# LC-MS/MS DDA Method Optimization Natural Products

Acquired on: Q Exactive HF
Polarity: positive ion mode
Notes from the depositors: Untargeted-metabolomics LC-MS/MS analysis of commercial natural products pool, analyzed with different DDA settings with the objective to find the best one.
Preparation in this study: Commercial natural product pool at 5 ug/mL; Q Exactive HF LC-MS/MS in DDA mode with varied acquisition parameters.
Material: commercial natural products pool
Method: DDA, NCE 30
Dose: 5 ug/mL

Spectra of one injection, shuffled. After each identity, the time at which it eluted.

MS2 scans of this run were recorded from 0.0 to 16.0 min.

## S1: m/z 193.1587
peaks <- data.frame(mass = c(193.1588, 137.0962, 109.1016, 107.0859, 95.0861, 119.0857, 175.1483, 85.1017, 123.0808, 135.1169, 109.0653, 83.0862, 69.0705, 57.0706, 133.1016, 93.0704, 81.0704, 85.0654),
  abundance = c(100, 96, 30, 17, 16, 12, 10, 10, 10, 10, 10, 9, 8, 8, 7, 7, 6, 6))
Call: Level 3: related to the [M+H-H2O]+ ion of 2,4,7,9-Tetramethyl-5-decyne-4,7-diol, CC(C)CC(C)(O)C#CC(C)(O)CC(C)C, with -CH4 (-16.0313 Da). Ion formula C13H21O+. The link is tentative. tR 9.8 min.
Peak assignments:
193.1588: C13H21O+ precursor
175.1483: C13H19+
137.0962: C9H13O+
135.1169: C10H15+
133.1016: C10H13+
123.0808: C8H11O+
119.0857: C9H11+
109.1016: C8H13+
109.0653: C7H9O+
107.0859: C8H11+
95.0861: C7H11+
93.0704: C7H9+
85.1017: C6H13+
85.0654: C5H9O+
83.0862: C6H11+
81.0704: C6H9+
69.0705: C5H9+
57.0706: C4H9+

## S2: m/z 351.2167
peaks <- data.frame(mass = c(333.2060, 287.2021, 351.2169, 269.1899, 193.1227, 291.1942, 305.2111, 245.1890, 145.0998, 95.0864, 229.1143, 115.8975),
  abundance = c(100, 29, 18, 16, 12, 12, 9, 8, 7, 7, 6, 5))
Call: Likely formula C20H30O5 ([M+H]+, ion C20H31O5+). tR 6.8 min.
Peak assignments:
351.2169: C20H31O5+ precursor
333.2060: C20H29O4+
305.2111: C19H29O3+
269.1899: C19H25O+
193.1227: C12H17O2+
95.0864: C7H11+

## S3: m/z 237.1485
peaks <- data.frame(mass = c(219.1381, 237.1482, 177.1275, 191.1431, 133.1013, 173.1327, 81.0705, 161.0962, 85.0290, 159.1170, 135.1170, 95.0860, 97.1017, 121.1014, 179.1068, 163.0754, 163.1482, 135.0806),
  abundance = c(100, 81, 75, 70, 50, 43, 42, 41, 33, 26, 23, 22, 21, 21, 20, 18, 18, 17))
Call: Ion formula C14H21O3+; adduct and structure open. tR 9.2 min.
Peak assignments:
237.1482: C14H21O3+ precursor
219.1381: C14H19O2+
191.1431: C13H19O+
179.1068: C11H15O2+
177.1275: C12H17O+
173.1327: C13H17+
163.1482: C12H19+
163.0754: C10H11O2+
161.0962: C11H13O+
159.1170: C12H15+
135.1170: C10H15+
135.0806: C9H11O+
133.1013: C10H13+
121.1014: C9H13+
97.1017: C7H13+
95.0860: C7H11+
85.0290: C4H5O2+
81.0705: C6H9+

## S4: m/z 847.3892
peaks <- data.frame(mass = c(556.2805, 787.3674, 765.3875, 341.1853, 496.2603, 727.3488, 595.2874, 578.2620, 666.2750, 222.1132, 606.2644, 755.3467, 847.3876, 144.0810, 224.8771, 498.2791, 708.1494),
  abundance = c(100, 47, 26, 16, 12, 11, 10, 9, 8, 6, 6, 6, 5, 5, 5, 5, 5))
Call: Likely formula C46H56N4O10 ([M+Na]+, ion C46H56N4NaO10+). tR 6.7 min.
Candidates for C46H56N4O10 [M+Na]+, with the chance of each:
CCC(=O)CC1CN(C=O)CCc2c([nH]c3ccccc23)C(C(=O)OC)(c2cc3c(cc2OC)N(C)C2C(O)(C(=O)OC)C(OC(C)=O)C4(CC)C=CCN5CCC32C54)C1 (15%)
Vincristine, CCC1(O)CC2CN(CCc3c([nH]c4ccccc34)C(C(=O)OC)(c3cc4c(cc3OC)N(C=O)C3C(O)(C(=O)OC)C(OC(C)=O)C5(CC)C=CCN6CCC43C65)C2)C1 (12%)
CCC12C[N+]3([O-])Cc4c([nH]c5ccccc45)C(OC(C)=O)(c4cc5c(cc4OC)N(C)C4C(O)(C(=O)OC)C(OC(C)=O)C6(CC)C=CCN7CCC54C76)CC(CC1O2)C3 (7%)
CCC1(O)CC2CN(CCc3c([nH]c4ccccc34)C(C(=O)OC)(c3cc4c(cc3OC)N(C)C3C(O)(C(=O)OC)C(OC(C)=O)C5(CC)C=CCN6CCC43C65)C2)C1=O (6%)
CCC12C=CCN3CCC4(c5cc(C6(C(=O)OC)CC7CN(CCc8c6[nH]c6ccccc86)C(O)C6(CC)OC76)c(OC)cc5N(C)C4C(O)(C(=O)OC)C1OC(C)=O)C32 (5%)
other (55%)
Peak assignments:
847.3876: C46H56N4NaO10+ precursor
787.3674: C44H52N4NaO8+
765.3875: C44H53N4O8+
755.3467: C45H47N4O7+
595.2874: C32H44NaO9+
578.2620: C33H37N3NaO5+
556.2805: C33H38N3O5+
341.1853: C20H25N2O3+
222.1132: C12H16NO3+
144.0810: C10H10N+

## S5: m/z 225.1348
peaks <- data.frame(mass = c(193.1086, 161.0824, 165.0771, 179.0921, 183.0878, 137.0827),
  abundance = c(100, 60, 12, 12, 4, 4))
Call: Ion formula C10H17N4O2+; adduct and structure open. tR 14.0 min.
Peak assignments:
193.1086: C9H13N4O+
183.0878: C7H11N4O2+
179.0921: C8H11N4O+
165.0771: C7H9N4O+
161.0824: C8H9N4+

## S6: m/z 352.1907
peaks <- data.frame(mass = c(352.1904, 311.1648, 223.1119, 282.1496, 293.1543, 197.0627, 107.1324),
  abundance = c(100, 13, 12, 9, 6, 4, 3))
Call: Ion formula probably C22H26NO3+. tR 2.0 min.
Peak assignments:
352.1904: C22H26NO3+ precursor
311.1648: C20H23O3+
293.1543: C20H21O2+
282.1496: C18H20NO2+
223.1119: C16H15O+

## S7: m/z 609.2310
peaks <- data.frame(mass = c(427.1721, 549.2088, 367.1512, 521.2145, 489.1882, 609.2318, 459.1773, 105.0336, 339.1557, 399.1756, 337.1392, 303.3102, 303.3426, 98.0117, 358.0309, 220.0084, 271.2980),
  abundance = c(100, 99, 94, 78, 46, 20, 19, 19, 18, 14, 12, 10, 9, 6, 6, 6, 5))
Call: Formula C31H38O11, ion [M+Na]+. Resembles Baccatin III (CC(=O)OC1C(=O)C2(C)C(O)CC3OCC3(OC(C)=O)C2C(OC(=O)c2ccccc2)C2(O)CC(O)C(C)=C1C2(C)C) but not peak for peak; possibly an isomer. The isomer CC(=O)OC1=C2C(C)C(O)CC(O)(C(OC(=O)c3ccccc3)C3C4(OC(C)=O)COC4CC(O)C3(C)C1=O)C2(C)C fits about as well. tR 7.1 min.
Peak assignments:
609.2318: C31H38NaO11+ precursor
549.2088: C29H34NaO9+
521.2145: C28H34NaO8+
489.1882: C27H30NaO7+
459.1773: C26H28NaO6+
427.1721: C22H28NaO7+
367.1512: C20H24NaO5+
105.0336: C7H5O+

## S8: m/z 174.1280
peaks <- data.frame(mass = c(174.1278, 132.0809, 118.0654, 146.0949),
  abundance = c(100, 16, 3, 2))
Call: Likely formula C12H15N ([M+H]+, ion C12H16N+). tR 1.2 min.
Candidates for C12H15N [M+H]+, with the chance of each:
2,2,4-Trimethyl-1,2-dihydroquinoline, CC1=CC(C)(C)Nc2ccccc21 (47%)
other (53%)
Peak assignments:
174.1278: C12H16N+ precursor
132.0809: C9H10N+
118.0654: C8H8N+

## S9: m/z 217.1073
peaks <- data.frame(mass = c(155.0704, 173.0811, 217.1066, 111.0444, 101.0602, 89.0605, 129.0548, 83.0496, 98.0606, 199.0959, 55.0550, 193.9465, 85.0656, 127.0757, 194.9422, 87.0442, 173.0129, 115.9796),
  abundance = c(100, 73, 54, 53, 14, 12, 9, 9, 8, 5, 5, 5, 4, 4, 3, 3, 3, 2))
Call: Ion formula C10H17O5+; adduct and structure open. tR 3.8 min.
Peak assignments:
217.1066: C10H17O5+ precursor
199.0959: C10H15O4+
173.0811: C8H13O4+
155.0704: C8H11O3+
129.0548: C6H9O3+
111.0444: C6H7O2+
101.0602: C5H9O2+
89.0605: C4H9O2+
83.0496: C5H7O+
55.0550: C4H7+

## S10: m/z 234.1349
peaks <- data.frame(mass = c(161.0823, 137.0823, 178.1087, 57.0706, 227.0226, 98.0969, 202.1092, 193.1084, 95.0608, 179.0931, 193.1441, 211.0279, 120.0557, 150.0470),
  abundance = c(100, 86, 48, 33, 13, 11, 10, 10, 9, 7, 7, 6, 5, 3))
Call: Ion formula probably C11H16N5O+. tR 14.7 min.
Peak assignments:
202.1092: C10H12N5+
193.1084: C9H13N4O+
179.0931: C8H11N4O+
178.1087: C8H12N5+
161.0823: C8H9N4+
137.0823: C6H9N4+
120.0557: C6H6N3+
98.0969: C6H12N+
95.0608: C5H7N2+
57.0706: C4H9+

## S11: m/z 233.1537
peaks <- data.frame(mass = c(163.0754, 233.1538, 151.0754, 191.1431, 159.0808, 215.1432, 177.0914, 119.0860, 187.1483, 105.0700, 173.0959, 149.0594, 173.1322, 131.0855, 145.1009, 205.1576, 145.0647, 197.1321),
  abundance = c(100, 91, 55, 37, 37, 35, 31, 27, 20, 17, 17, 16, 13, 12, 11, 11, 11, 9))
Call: Ion formula C15H21O2+; adduct and structure open. tR 9.2 min.
Peak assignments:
233.1538: C15H21O2+ precursor
215.1432: C15H19O+
197.1321: C15H17+
191.1431: C13H19O+
187.1483: C14H19+
177.0914: C11H13O2+
173.1322: C13H17+
173.0959: C12H13O+
163.0754: C10H11O2+
159.0808: C11H11O+
151.0754: C9H11O2+
149.0594: C9H9O2+
145.1009: C11H13+
145.0647: C10H9O+
131.0855: C10H11+
119.0860: C9H11+
105.0700: C8H9+

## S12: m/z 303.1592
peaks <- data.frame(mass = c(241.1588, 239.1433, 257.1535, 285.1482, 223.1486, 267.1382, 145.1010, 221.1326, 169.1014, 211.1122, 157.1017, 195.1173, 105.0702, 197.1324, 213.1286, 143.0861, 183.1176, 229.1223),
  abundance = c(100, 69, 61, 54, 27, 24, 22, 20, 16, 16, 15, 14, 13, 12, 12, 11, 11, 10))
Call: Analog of 11a-Hydroxy-4,4,9-trimethyl-9-vinyl-1,2,3,4,9,10,11,11a-octahydrodibenzo[c,e]oxepine-5,7-dione (C=CC1(C)C=C2C(=O)OC(=O)C3=C(CCCC3(C)C)C2(O)CC1); mass difference -14.0157, -CH2. Formula C18H22O4, [M+H]+. The scaffold is a hypothesis. tR 4.0 min.
Peak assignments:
285.1482: C18H21O3+
267.1382: C18H19O2+
257.1535: C17H21O2+
241.1588: C17H21O+
239.1433: C17H19O+
223.1486: C17H19+
221.1326: C17H17+
211.1122: C15H15O+
197.1324: C15H17+
195.1173: C15H15+
183.1176: C14H15+
169.1014: C13H13+
157.1017: C12H13+
145.1010: C11H13+
143.0861: C11H11+
105.0702: C8H9+

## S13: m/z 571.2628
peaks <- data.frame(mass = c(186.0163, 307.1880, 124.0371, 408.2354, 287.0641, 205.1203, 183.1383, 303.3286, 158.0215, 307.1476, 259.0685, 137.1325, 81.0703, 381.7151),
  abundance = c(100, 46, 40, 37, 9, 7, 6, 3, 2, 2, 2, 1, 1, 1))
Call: Level 3: C28H40N2O9 | [M+Na]+ | Antimycin A or isomer | C(=O)(CC(C)C)OC1C(C)OC(=O)C(NC(=O)c2cccc(NC=O)c2O)C(C)OC(=O)C1CCCCCC. tR 10.0 min.
Peak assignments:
408.2354: C20H35NNaO6+
307.1880: C16H28NaO4+
287.0641: C12H12N2NaO5+
259.0685: C11H12N2NaO4+
205.1203: C11H18NaO2+
186.0163: C8H5NNaO3+
183.1383: C11H19O2+
158.0215: C7H5NNaO2+
124.0371: C4H7NNaO2+

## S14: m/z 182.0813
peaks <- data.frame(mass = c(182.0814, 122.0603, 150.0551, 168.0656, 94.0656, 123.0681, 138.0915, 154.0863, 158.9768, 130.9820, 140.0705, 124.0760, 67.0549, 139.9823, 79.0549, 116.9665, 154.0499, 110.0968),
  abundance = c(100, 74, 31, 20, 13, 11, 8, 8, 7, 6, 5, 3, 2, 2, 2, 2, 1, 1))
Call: Ion formula C9H12NO3+; adduct and structure open. tR 4.9 min.
Peak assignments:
182.0814: C9H12NO3+ precursor
168.0656: C8H10NO3+
154.0863: C8H12NO2+
150.0551: C8H8NO2+
140.0705: C7H10NO2+
138.0915: C8H12NO+
124.0760: C7H10NO+
123.0681: C7H9NO+•
122.0603: C7H8NO+
94.0656: C6H8N+

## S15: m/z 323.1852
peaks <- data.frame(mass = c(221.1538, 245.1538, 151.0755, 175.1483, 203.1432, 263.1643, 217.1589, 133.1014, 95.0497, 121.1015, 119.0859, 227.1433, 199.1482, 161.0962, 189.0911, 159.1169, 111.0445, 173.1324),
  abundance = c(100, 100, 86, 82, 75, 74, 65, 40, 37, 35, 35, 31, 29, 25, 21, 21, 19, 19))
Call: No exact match. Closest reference: Confertiflorin, C=C1C(=O)OC2C1C(OC(C)=O)CC(C)C1CCC(=O)C12C ([M+H]+ 307.1540), shifted by +16.0313 (+CH4). That gives C18H26O5 ([M+H]+). The link is tentative. tR 9.2 min.
Peak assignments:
263.1643: C16H23O3+
245.1538: C16H21O2+
227.1433: C16H19O+
217.1589: C15H21O+
203.1432: C14H19O+
199.1482: C15H19+
189.0911: C12H13O2+
175.1483: C13H19+
173.1324: C13H17+
161.0962: C11H13O+
159.1169: C12H15+
151.0755: C9H11O2+
133.1014: C10H13+
121.1015: C9H13+
119.0859: C9H11+

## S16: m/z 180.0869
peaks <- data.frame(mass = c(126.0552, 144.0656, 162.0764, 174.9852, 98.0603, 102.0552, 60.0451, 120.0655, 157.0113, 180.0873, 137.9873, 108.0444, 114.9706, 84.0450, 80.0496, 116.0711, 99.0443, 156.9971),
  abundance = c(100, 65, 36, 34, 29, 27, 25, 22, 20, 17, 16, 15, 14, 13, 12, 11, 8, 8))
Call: Likely formula C6H13NO5 ([M+H]+, ion C6H14NO5+). tR 1.0 min.
Candidates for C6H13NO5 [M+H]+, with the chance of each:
azepane-2,3,4,5,6-pentol, OC1CNC(O)C(O)C(O)C1O (6%)
Nojirimycin, OCC1NC(O)C(O)C(O)C1O (4%)
5-[(1S)-1,2-dihydroxyethyl]pyrrolidine-2,3,4-triol, OCC(O)C1NC(O)C(O)C1O (4%)
other (86%)
Peak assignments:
180.0873: C6H14NO5+ precursor
162.0764: C6H12NO4+
144.0656: C6H10NO3+
126.0552: C6H8NO2+
120.0655: C4H10NO3+
116.0711: C5H10NO2+
108.0444: C6H6NO+
102.0552: C4H8NO2+
99.0443: C5H7O2+
98.0603: C5H8NO+
84.0450: C4H6NO+
80.0496: C5H6N+
60.0451: C2H6NO+

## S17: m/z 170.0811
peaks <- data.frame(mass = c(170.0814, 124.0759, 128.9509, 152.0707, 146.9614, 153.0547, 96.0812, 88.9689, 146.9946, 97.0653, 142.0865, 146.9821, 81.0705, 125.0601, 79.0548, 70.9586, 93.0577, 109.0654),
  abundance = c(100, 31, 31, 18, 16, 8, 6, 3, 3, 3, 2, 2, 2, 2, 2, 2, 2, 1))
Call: Ion formula C8H12NO3+; adduct and structure open. tR 4.9 min.
Peak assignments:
170.0814: C8H12NO3+ precursor
153.0547: C8H9O3+
152.0707: C8H10NO2+
142.0865: C7H12NO2+
125.0601: C7H9O2+
124.0759: C7H10NO+
109.0654: C7H9O+
97.0653: C6H9O+
96.0812: C6H10N+
81.0705: C6H9+
79.0548: C6H7+

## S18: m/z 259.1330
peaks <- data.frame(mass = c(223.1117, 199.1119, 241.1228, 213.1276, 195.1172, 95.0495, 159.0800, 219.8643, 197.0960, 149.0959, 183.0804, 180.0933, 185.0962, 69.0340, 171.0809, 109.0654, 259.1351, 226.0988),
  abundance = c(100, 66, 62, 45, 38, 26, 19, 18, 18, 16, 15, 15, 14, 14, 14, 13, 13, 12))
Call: Ion formula C16H19O3+; adduct and structure open. tR 2.0 min.
Peak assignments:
259.1351: C16H19O3+ precursor
241.1228: C16H17O2+
226.0988: C15H14O2+•
223.1117: C16H15O+
213.1276: C15H17O+
199.1119: C14H15O+
197.0960: C14H13O+
195.1172: C15H15+
185.0962: C13H13O+
183.0804: C13H11O+
180.0933: C14H12+•
171.0809: C12H11O+
159.0800: C11H11O+
149.0959: C10H13O+
109.0654: C7H9O+
95.0495: C6H7O+
69.0340: C4H5O+

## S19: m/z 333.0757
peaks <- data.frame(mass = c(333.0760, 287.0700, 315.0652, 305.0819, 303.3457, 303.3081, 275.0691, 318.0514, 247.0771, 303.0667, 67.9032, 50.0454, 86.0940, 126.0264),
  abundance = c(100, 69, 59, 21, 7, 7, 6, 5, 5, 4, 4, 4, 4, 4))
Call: Ion formula C20H13O5+; adduct and structure open. tR 4.8 min.
Peak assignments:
333.0760: C20H13O5+ precursor
315.0652: C20H11O4+
305.0819: C19H13O4+
287.0700: C19H11O3+

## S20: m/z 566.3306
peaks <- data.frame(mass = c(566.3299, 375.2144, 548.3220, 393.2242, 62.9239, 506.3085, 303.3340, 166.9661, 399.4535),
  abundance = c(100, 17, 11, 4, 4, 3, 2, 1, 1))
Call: Likely formula C28H49NO9 ([M+Na]+, ion C28H49NNaO9+). tR 4.8 min.
Peak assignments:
566.3299: C28H49NNaO9+ precursor
506.3085: C26H45NNaO7+
393.2242: C20H34NaO6+
375.2144: C20H32NaO5+
